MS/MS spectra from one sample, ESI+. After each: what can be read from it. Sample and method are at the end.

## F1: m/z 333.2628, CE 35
279.2310 100 C18H31O2+ (loss of 3 H2O)
81.0695 88 C6H9+
95.0850 73 C7H11+
67.0539 62 C5H7+
109.1007 27 C8H13+
123.1163 24 C9H15+
121.1007 23 C9H13+
93.0694 23 C7H9+
69.0695 22 C5H9+
261.2204 19 C18H29O+ (loss of H8O4)
107.0850 19 C8H11+
135.1163 16 C10H15+
133.1006 13 C10H13+
79.0538 12 C6H7+
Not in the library, but it fragments like FA 18:1;O2 offset by +18.0106 = +H2O. That gives C18H37O5+. Suggests water added: a hydrated form, or a less dehydrated ion of the same compound. The scaffold is a hypothesis. Retention 131 s.

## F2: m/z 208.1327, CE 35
164.1064 100 C10H14NO+ (loss of C2H4O)
109.0518 63 C6H7NO+•
126.0547 40 C6H8NO2+ (loss of C6H10)
108.0440 37 C6H6NO+
192.1016 31 C11H14NO2+ (loss of CH4)
123.1232 30
129.0038 27
109.8744 25
66.0363 25
Ion formula C12H18NO2+; adduct and structure open. Estimated probability 0.92. Retention 141 s.

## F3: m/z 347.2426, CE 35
275.2000 100 C18H27O2+ (loss of H8O4)
293.2106 91 C18H29O3+ (loss of 3 H2O)
81.0696 81 C6H9+
95.0852 48 C7H11+
123.0800 43 C8H11O+
119.0851 42 C9H11+
67.0540 41 C5H7+
107.0851 40 C8H11+
105.0695 38 C8H9+
207.1374 36
91.0539 36 C7H7+
93.0695 35 C7H9+
99.0800 33 C6H11O+
79.0539 33 C6H7+
C18H35O6+; most likely C18H34O6 as [M+H]+. No structure assigned. Estimated probability 0.96. Retention 141 s.

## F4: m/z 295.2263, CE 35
277.2151 100 C18H29O2+ (loss of H2O)
81.0694 77 C6H9+
67.0538 75 C5H7+
95.0850 74 C7H11+
93.0694 61 C7H9+
107.0850 46 C8H11+
79.0538 44 C6H7+
69.0695 38 C5H9+
121.1006 38 C9H13+
109.1006 37 C8H13+
119.0849 33 C9H11+
83.0851 33 C6H11+
105.0693 32 C8H9+
91.0537 32 C7H7+
Ion formula C18H31O3+; adduct and structure open. Estimated probability 1.00. Retention 129 s.

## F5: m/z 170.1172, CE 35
55.0540 100 C4H7+
83.0852 43 C6H11+ (loss of C3H5NO2)
97.1008 42 C7H13+ (loss of C2H3NO2)
107.0852 37 C8H11+ (loss of CH5NO2)
79.0539 32 C6H7+ (loss of C3H9NO2)
125.0957 28 C8H13O+ (loss of CH3NO)
57.0696 21
124.1117 20 C8H14N+ (loss of CH2O2)
58.0285 18
55.0176 18 C3H3O+
170.1171 16 C9H16NO2+ (precursor)
67.0539 16 C5H7+
81.0696 15 C6H9+ (loss of C3H7NO2)
86.0597 13 C4H8NO+ (loss of C5H8O)
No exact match. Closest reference: Azelaic acid, O=C(O)CCCCCCCC(=O)O ([M+H-H2O]+ 171.1016), shifted by -0.9840 (+HN -O). That gives C9H16NO2+. Likely change: O replaced by NH (such as acid to amide). The scaffold is a hypothesis. Retention 139 s.

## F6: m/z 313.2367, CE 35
81.0696 100 C6H9+
95.0852 91 C7H11+
277.2156 76 C18H29O2+ (loss of 2 H2O)
93.0695 59 C7H9+
67.0540 54 C5H7+
107.0851 49 C8H11+
135.1163 49 C10H15+
121.1007 47 C9H13+
79.0539 42 C6H7+
109.1008 38 C8H13+
119.0852 38 C9H11+
217.1946 35 C16H25+ (loss of C2H8O4)
133.1006 27 C10H13+
295.2268 26
Ion formula C18H33O4+; adduct and structure open. Estimated probability 1.00. Retention 139 s.

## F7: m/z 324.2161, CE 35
306.2057 100 C18H28NO3+ (loss of H2O)
288.1952 30 C18H26NO2+ (loss of 2 H2O)
324.2160 29 C18H30NO4+ (precursor)
122.0595 5 C7H8NO+
260.2001 4 C17H26NO+ (loss of CH2O2 + H2O)
136.0750 4 C8H10NO+
204.1376 4
190.1219 3
178.1221 3
206.1166 2
179.1299 2
176.1064 2
166.1220 2
110.0596 2
C18H30NO4+; most likely C18H29NO4 as [M+H]+. No structure assigned. Estimated probability 0.99. Retention 131 s.

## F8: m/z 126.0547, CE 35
126.0546 100 C6H8NO2+ (precursor)
53.0383 8 C4H5+ (loss of C2H3NO2)
71.0125 7 C3H3O2+ (loss of C3H5N)
56.0492 7 C3H6N+ (loss of C3H2O2)
81.0332 6 C5H5O+ (loss of CH3NO)
70.0649 5 C4H8N+ (loss of C2O2)
80.0492 4 C5H6N+ (loss of CH2O2)
54.0336 4 C3H4N+ (loss of C3H4O2)
55.0540 4 C4H7+ (loss of C2HNO2)
109.0281 3 C6H5O2+ (loss of NH3)
108.0440 3 C6H6NO+ (loss of H2O)
98.0597 2 C5H8NO+ (loss of CO)
68.9969 2 C3HO2+ (loss of C3H7N)
57.0333 1 C3H5O+ (loss of C3H3NO)
Ion formula C6H8NO2+; adduct and structure open. Estimated probability 1.00. Retention 141 s.

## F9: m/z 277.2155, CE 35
277.2153 100 C18H29O2+ (precursor)
93.0694 68 C7H9+
81.0695 62 C6H9+
67.0539 49 C5H7+
79.0538 45 C6H7+
107.0850 42 C8H11+
135.1163 38 C10H15+
95.0850 38 C7H11+
121.1006 36 C9H13+
105.0694 31 C8H9+
91.0537 30 C7H7+
119.0849 28 C9H11+
149.1317 21 C11H17+
133.1006 20 C10H13+
Ion formula C18H29O2+; adduct and structure open. Estimated probability 1.00. Retention 132 s.

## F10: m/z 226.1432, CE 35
111.0437 100 C6H7O2+
83.0489 68 C5H7O+
181.1219 60 C11H17O2+ (loss of CH3NO)
153.1270 54 C10H17O+ (loss of C2H3NO2)
163.1114 51 C11H15O+ (loss of CH5NO2)
55.0176 37 C3H3O+
67.0540 34 C5H7+
93.0696 33 C7H9+
191.1063 30 C12H15O2+ (loss of H2O + NH3)
135.1165 28 C10H15+ (loss of C2H5NO3)
209.1168 26 C12H17O3+ (loss of NH3)
111.0801 25 C7H11O+
208.1329 25 C12H18NO2+ (loss of H2O)
110.0597 23 C6H8NO+
Ion formula C12H20NO3+; adduct and structure open. Estimated probability 0.99. Retention 135 s.

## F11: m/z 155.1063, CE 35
67.0539 100 C5H7+ (loss of C4H8O2)
55.0539 36 C4H7+
109.1007 28 C8H13+ (loss of CH2O2)
81.0695 21 C6H9+ (loss of C3H6O2)
79.0538 8 C6H7+ (loss of C3H8O2)
95.0851 7 C7H11+ (loss of C2H4O2)
91.0538 7 C7H7+ (loss of C2H8O2)
57.0332 7 C3H5O+ (loss of C6H10O)
65.0382 5 C5H5+ (loss of C4H10O2)
119.0848 5 C9H11+ (loss of 2 H2O)
83.0851 4
59.0489 4
53.0382 3
55.0177 3
Ion formula C9H15O2+; adduct and structure open. Estimated probability 1.00. Retention 134 s.

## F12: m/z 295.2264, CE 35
95.0852 100 C7H11+
81.0695 89 C6H9+
67.0539 62 C5H7+
277.2157 56 C18H29O2+ (loss of H2O)
93.0695 54 C7H9+
107.0852 43 C8H11+
109.1007 40 C8H13+
121.1008 36 C9H13+
79.0539 36 C6H7+
135.1164 32 C10H15+
69.0696 29 C5H9+
105.0695 24 C8H9+
91.0539 23 C7H7+
133.1007 23 C10H13+
Ion formula C18H31O3+; adduct and structure open. Estimated probability 1.00. Retention 136 s.

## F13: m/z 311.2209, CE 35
293.2106 100 C18H29O3+ (loss of H2O)
275.2000 97 C18H27O2+ (loss of 2 H2O)
81.0696 93 C6H9+
67.0540 93 C5H7+
93.0695 92 C7H9+
95.0852 88 C7H11+
107.0851 64 C8H11+
91.0538 58 C7H7+
109.1008 58 C8H13+
105.0695 57 C8H9+
121.1009 56 C9H13+
79.0540 48 C6H7+
119.0852 48 C9H11+
69.0696 43 C5H9+
Ion formula C18H31O4+; adduct and structure open. Estimated probability 1.00. Retention 133 s.

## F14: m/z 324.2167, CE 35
306.2058 100 C18H28NO3+ (loss of H2O)
288.1953 36 C18H26NO2+ (loss of 2 H2O)
324.2165 8 C18H30NO4+ (precursor)
122.0597 6 C7H8NO+
204.1377 5 C13H18NO+
260.2003 5 C17H26NO+ (loss of CH2O2 + H2O)
136.0753 5 C8H10NO+
179.1299 5
206.1173 4
149.0831 3
123.0675 3
178.1222 3
192.1378 2
177.1145 2
C18H30NO4+; most likely C18H29NO4 as [M+H]+. No structure assigned. Estimated probability 0.99. Retention 137 s.

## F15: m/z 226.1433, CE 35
208.1326 100 C12H18NO2+ (loss of H2O)
111.0436 56 C6H7O2+
181.1217 34 C11H17O2+ (loss of CH3NO)
83.0488 34 C5H7O+
163.1113 32 C11H15O+ (loss of CH5NO2)
67.0539 25 C5H7+
153.1268 24 C10H17O+ (loss of C2H3NO2)
191.1062 23 C12H15O2+ (loss of H2O + NH3)
55.0176 23 C3H3O+
93.0695 18 C7H9+
81.0695 18 C6H9+
110.0596 17 C6H8NO+
226.1434 17 C12H20NO3+ (precursor)
135.1164 16 C10H15+ (loss of C2H5NO3)
Ion formula C12H20NO3+; adduct and structure open. Estimated probability 0.99. Retention 139 s.

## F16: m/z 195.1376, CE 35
81.0695 100 C6H9+
67.0539 79 C5H7+
93.0695 53 C7H9+
79.0539 49 C6H7+
91.0539 45 C7H7+
55.0540 33 C4H7+
95.0852 28 C7H11+
107.0851 27 C8H11+ (loss of C4H8O2)
135.1163 22 C10H15+ (loss of C2H4O2)
69.0696 18 C5H9+
95.0487 18 C6H7O+
133.1007 15 C10H13+ (loss of C2H6O2)
149.1320 14 C11H17+ (loss of CH2O2)
117.0694 13 C9H9+ (loss of C3H10O2)
Ion formula C12H19O2+; adduct and structure open. Estimated probability 1.00. Retention 130 s.

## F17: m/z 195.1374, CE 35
81.0695 100 C6H9+
93.0695 65 C7H9+
67.0539 64 C5H7+
79.0539 47 C6H7+
91.0539 41 C7H7+
55.0540 32 C4H7+
107.0851 29 C8H11+ (loss of C4H8O2)
135.1163 22 C10H15+ (loss of C2H4O2)
95.0851 20 C7H11+
69.0695 19 C5H9+
95.0488 16 C6H7O+
89.0593 16
133.1006 15 C10H13+ (loss of C2H6O2)
149.1319 13 C11H17+ (loss of CH2O2)
Ion formula C12H19O2+; adduct and structure open. Estimated probability 1.00. Retention 133 s.

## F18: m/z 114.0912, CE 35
114.0912 100 C6H12NO+ (precursor)
79.0541 12 C6H7+ (loss of H2O + NH3)
69.0697 11 C5H9+ (loss of CH3NO)
55.0541 8 C4H7+ (loss of C2H5NO)
96.0806 8 C6H10N+ (loss of H2O)
55.0178 3 C3H3O+ (loss of C3H9N)
72.0806 3 C4H10N+ (loss of C2H2O)
97.0646 2 C6H9O+ (loss of NH3)
70.9384 2
Ion formula C6H12NO+; adduct and structure open. Estimated probability 1.00. Retention 137 s.

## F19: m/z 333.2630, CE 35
95.0850 100 C7H11+
81.0695 96 C6H9+
279.2311 78 C18H31O2+ (loss of 3 H2O)
67.0539 64 C5H7+
91.0537 49 C7H7+
109.1007 46 C8H13+
121.1006 36 C9H13+
107.0851 26 C8H11+
93.0694 26 C7H9+
69.0695 22 C5H9+
261.2203 22 C18H29O+ (loss of H8O4)
123.1162 20 C9H15+
243.2099 20 C18H27+ (loss of H10O5)
219.2099 19
Level 3: related to the [M+H]+ ion of 13,14-dihydro Prostaglandin F1-alpha, CCCCCC(O)CCC1C(O)CC(O)C1CCCCCCC(=O)O, with -C2H2 (-26.0157 Da). Formula C18H36O5, [M+H]+. Treat the relationship as a lead only. Retention 133 s.

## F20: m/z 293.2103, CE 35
93.0695 100 C7H9+
95.0851 98 C7H11+
81.0695 97 C6H9+
275.1999 92 C18H27O2+ (loss of H2O)
67.0539 72 C5H7+
105.0695 68 C8H9+
107.0851 64 C8H11+
293.2103 63 C18H29O3+ (precursor)
91.0538 57 C7H7+
79.0539 57 C6H7+
119.0850 53 C9H11+
95.0487 52 C6H7O+
121.1007 51 C9H13+
135.1163 51 C10H15+
Ion formula C18H29O3+; adduct and structure open. Likely class: Fatty Acyls. Estimated probability 1.00. Retention 136 s.

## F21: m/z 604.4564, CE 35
604.4553 100 C36H62NO6+ (precursor)
486.3569 10 C30H48NO4+
360.2527 8 C22H34NO3+
504.3675 8 C30H50NO5+
432.3465 6 C27H46NO3+
414.3363 6 C27H44NO2+
586.4448 5 C36H60NO5+ (loss of H2O)
332.2575 4 C21H34NO2+
568.4340 1 C36H58NO4+ (loss of 2 H2O)
344.2579 1 C22H34NO2+
330.2414 1 C21H32NO2+
468.3463 1
318.2419 1 C20H32NO2+
342.2422 1 C22H32NO2+
Ion formula probably C36H62NO6+. This ion alone may not settle the call. Estimated probability 0.79. Retention 140 s.

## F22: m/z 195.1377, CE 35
81.0696 100 C6H9+
89.0593 81
79.0539 61 C6H7+
67.0539 57 C5H7+
93.0695 55 C7H9+
149.1069 54
135.1163 41 C10H15+ (loss of C2H4O2)
91.0540 37 C7H7+
95.0853 34 C7H11+
107.0852 33 C8H11+ (loss of C4H8O2)
55.0540 32 C4H7+
95.0487 26 C6H7O+
177.1269 18 C12H17O+ (loss of H2O)
133.1006 16 C10H13+ (loss of C2H6O2)
Ion formula C12H19O2+; adduct and structure open. Estimated probability 1.00. Retention 136 s.

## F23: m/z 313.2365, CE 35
81.0695 100 C6H9+
95.0851 92 C7H11+
67.0539 64 C5H7+
109.1007 56 C8H13+
279.2312 53
121.1007 30 C9H13+
123.1164 24 C9H15+
261.2206 23
107.0851 23 C8H11+
135.1164 22 C10H15+
93.0694 19 C7H9+
79.0538 19 C6H7+
137.1321 18 C10H17+
133.1007 18 C10H13+
Ion formula C18H33O4+; adduct and structure open. Estimated probability 1.00. Retention 132 s.

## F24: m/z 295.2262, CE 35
95.0852 100 C7H11+
81.0696 93 C6H9+
277.2158 89 C18H29O2+ (loss of H2O)
67.0540 74 C5H7+
93.0695 63 C7H9+
69.0696 62 C5H9+
79.0539 60 C6H7+
107.0851 55 C8H11+
83.0852 51 C6H11+
105.0695 49 C8H9+
123.0801 46 C8H11O+
121.1008 46 C9H13+
135.1165 39 C10H15+
119.0851 38 C9H11+
Ion formula C18H31O3+; adduct and structure open. Estimated probability 1.00. Retention 139 s.

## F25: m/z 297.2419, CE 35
81.0695 100 C6H9+
95.0852 83 C7H11+
67.0539 75 C5H7+
279.2313 56 C18H31O2+ (loss of H2O)
69.0696 46 C5H9+
93.0695 36 C7H9+
109.1008 36 C8H13+
261.2208 32 C18H29O+ (loss of 2 H2O)
123.1164 32 C9H15+
107.0851 27 C8H11+
121.1007 26 C9H13+
85.1007 24 C6H13+
79.0538 22 C6H7+
133.1008 20 C10H13+
Ion formula C18H33O3+; adduct and structure open. Estimated probability 1.00. Retention 130 s.

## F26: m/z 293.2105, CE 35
275.2001 100 C18H27O2+ (loss of H2O)
81.0696 73 C6H9+
93.0695 65 C7H9+
293.2107 62 C18H29O3+ (precursor)
67.0540 58 C5H7+
107.0852 56 C8H11+
95.0852 55 C7H11+
119.0852 47 C9H11+
79.0539 46 C6H7+
91.0539 43 C7H7+
105.0695 41 C8H9+
133.1007 39 C10H13+
145.1008 38 C11H13+
147.1164 34 C11H15+
Ion formula C18H29O3+; adduct and structure open. Likely class: Fatty Acyls. Estimated probability 1.00. Retention 139 s.

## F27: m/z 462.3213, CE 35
462.3208 100 C27H44NO5+ (precursor)
444.3104 15 C27H42NO4+ (loss of H2O)
249.1717 4 C15H23NO2+•
276.1948 2 C17H26NO2+
426.2988 2 C27H40NO3+ (loss of 2 H2O)
121.0642 2 C8H9O+
295.2261 2 C18H31O3+
120.0803 2 C8H10N+
177.1505 2 C12H19N+•
89.0591 2
444.2761 2
262.1792 2 C16H24NO2+
166.0854 2 C9H12NO2+
218.1530 2 C14H20NO+
Formula only (level 4): ion C27H44NO5+; adduct uncertain. Retention 130 s.

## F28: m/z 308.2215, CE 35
290.2108 100 C18H28NO2+ (loss of H2O)
308.2214 77 C18H30NO3+ (precursor)
272.2003 20 C18H26NO+ (loss of 2 H2O)
121.0883 7
120.0805 6 C8H10N+
107.0727 4
134.0961 4
244.2052 3
132.0805 2
162.1274 2
146.0960 2
123.0677 2
118.0648 2
234.1484 2
C18H30NO3+; most likely C18H29NO3 as [M+H]+. No structure assigned. Estimated probability 0.97. Retention 139 s.

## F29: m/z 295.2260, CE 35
81.0695 100 C6H9+
67.0539 76 C5H7+
277.2154 75 C18H29O2+ (loss of H2O)
95.0851 69 C7H11+
93.0695 64 C7H9+
109.1007 51 C8H13+
69.0696 46 C5H9+
83.0852 45 C6H11+
107.0851 43 C8H11+
121.1005 41 C9H13+
79.0539 39 C6H7+
97.1008 37 C7H13+
105.0694 35 C8H9+
91.0538 33 C7H7+
Ion formula C18H31O3+; adduct and structure open. Estimated probability 1.00. Retention 132 s.

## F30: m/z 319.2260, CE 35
301.2159 100 C20H29O2+ (loss of H2O)
81.0696 43 C6H9+
319.2259 42 C20H31O3+ (precursor)
105.0695 41 C8H9+
91.0539 39 C7H7+
95.0852 30 C7H11+
133.1006 30 C10H13+
157.1004 29 C12H13+
275.1998 28 C18H27O2+ (loss of C2H4O)
119.0850 28 C9H11+
283.2055 28 C20H27O+ (loss of 2 H2O)
117.0695 25 C9H9+
79.0539 25 C6H7+
129.0697 24 C10H9+
Ion formula C20H31O3+; adduct and structure open. Estimated probability 1.00. Retention 135 s.

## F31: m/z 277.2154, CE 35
81.0695 100 C6H9+
93.0695 92 C7H9+
277.2155 92 C18H29O2+ (precursor)
67.0539 89 C5H7+
95.0852 79 C7H11+
79.0539 71 C6H7+
217.1946 53 C16H25+ (loss of C2H4O2)
91.0538 51 C7H7+
119.0851 51 C9H11+
107.0851 48 C8H11+
135.1164 46 C10H15+
133.1007 43 C10H13+
121.1007 42 C9H13+
105.0695 40 C8H9+
Ion formula C18H29O2+; adduct and structure open. Estimated probability 1.00. Retention 135 s.

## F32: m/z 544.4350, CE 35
544.4348 100 C34H58NO4+ (precursor)
526.4245 5 C34H56NO3+ (loss of H2O)
474.3565 1 C29H48NO4+ (loss of C5H10)
526.3849 1
Ion formula C34H58NO4+; adduct and structure open. Estimated probability 0.91. Retention 142 s.

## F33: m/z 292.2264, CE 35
292.2265 100 C18H30NO2+ (precursor)
274.2159 35 C18H28NO+ (loss of H2O)
246.2211 10 C17H28N+ (loss of CH2O2)
120.0804 9 C8H10N+
163.1351 5 C11H17N+•
176.1429 5 C12H18N+
107.0725 3
190.1584 2 C13H20N+
105.0695 2 C8H9+
274.1797 1
121.0882 1
134.0959 1
106.0646 1
274.1433 1
C18H30NO2+; most likely C18H29NO2 as [M+H]+. No structure assigned. Estimated probability 0.98. Retention 132 s.

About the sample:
Source: Homo sapiens
MS platform: Obitrap ID-X Tribrid
Study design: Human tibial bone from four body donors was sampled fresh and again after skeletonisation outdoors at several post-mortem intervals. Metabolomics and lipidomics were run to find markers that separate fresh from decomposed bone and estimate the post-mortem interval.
This injection: time: 872 days post-mortem; material: tibial bone; decomposition stage: Skeletonised; clinical group: deceased body donor; method: HILIC, positive ESI, metabolomics
Title: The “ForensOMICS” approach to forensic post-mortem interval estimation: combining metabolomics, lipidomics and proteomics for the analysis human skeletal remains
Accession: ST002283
